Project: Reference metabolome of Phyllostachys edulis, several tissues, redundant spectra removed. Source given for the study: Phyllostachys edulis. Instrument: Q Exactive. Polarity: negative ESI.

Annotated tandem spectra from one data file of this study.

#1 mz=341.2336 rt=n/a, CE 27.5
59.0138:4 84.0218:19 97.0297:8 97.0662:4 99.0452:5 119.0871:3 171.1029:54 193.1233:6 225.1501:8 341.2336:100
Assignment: C19H33O5-; most likely C19H34O5 as [M-H]-. No structure assigned. Likely class: Fatty Acyls.
Annotated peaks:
59.0138 = C2H3O2-
97.0297 = C5H5O2-
97.0662 = C6H9O-
99.0452 = C5H7O2-
119.0871 = C9H11-
171.1029 = C9H15O3- (C10H18O2 lost)
193.1233 = C12H17O2- (C7H16O3 lost)
225.1501 = C13H21O3- (C6H12O2 lost)
341.2336 = precursor

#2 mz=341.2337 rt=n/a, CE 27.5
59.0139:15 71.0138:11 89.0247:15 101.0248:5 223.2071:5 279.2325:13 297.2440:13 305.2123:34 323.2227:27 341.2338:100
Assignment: C19H33O5-; most likely C19H34O5 as [M-H]-. No structure assigned. Likely class: Fatty Acyls.
Annotated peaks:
59.0139 = C2H3O2-
71.0138 = C3H3O2-
89.0247 = C3H5O3-
101.0248 = C4H5O3-
223.2071 = C15H27O- (C4H6O4 lost)
279.2325 = C18H31O2- (CH2O3 lost)
297.2440 = C18H33O3- (CO2 lost)
305.2123 = C19H29O3- (2 H2O lost)
323.2227 = C19H31O4- (H2O lost)
341.2338 = precursor
Possible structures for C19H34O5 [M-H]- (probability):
2,2,14,14-tetramethyl-8-oxopentadecanedioic acid, CC(C)(CCCCCC(=O)CCCCCC(C)(C)C(=O)O)C(=O)O (6%)
8-oxononadecanedioic acid, O=C(O)CCCCCCCCCCC(=O)CCCCCCC(=O)O (4%)
10-oxononadecanedioic acid, O=C(O)CCCCCCCCC(=O)CCCCCCCCC(=O)O (in silico) (3%)
other (87%)

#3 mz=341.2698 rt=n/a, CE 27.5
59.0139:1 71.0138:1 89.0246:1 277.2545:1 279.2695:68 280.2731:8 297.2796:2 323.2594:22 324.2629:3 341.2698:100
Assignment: C20H37O4-; most likely C20H38O4 as [M-H]-. No structure assigned. Likely class: Fatty Acyls.
Annotated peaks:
279.2695 = C19H35O- (CH2O3 lost)
323.2594 = C20H35O3- (H2O lost)
341.2698 = precursor
Possible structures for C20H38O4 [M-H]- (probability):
Eicosanedioic acid, O=C(O)CCCCCCCCCCCCCCCCCCC(=O)O (29%)
2,6,10,14-tetramethylhexadecanedioic acid, CC(CCCC(C)CCCC(C)C(=O)O)CCCC(C)CC(=O)O (8%)
other (63%)

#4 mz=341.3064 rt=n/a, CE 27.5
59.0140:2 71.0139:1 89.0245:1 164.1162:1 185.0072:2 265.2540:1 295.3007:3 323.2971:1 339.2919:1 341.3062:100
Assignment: Composition C21H41O3-; not identified further. Likely class: Fatty Acyls.
Annotated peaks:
59.0140 = C2H3O2-
71.0139 = C3H3O2-
89.0245 = C3H5O3-
265.2540 = C18H33O- (C3H8O2 lost)
295.3007 = C20H39O- (CH2O2 lost)
323.2971 = C21H39O2- (H2O lost)
341.3062 = precursor

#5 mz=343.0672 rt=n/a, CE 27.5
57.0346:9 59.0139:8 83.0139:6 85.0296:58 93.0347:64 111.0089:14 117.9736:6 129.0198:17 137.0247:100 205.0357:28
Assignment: Composition C14H15O10-; not identified further.
Annotated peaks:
57.0346 = C3H5O-
59.0139 = C2H3O2-
83.0139 = C4H3O2-
85.0296 = C4H5O2-
93.0347 = C6H5O-
111.0089 = C5H3O3-
129.0198 = C5H5O4-
137.0247 = C7H5O3-
205.0357 = C7H9O7- (C7H6O3 lost)
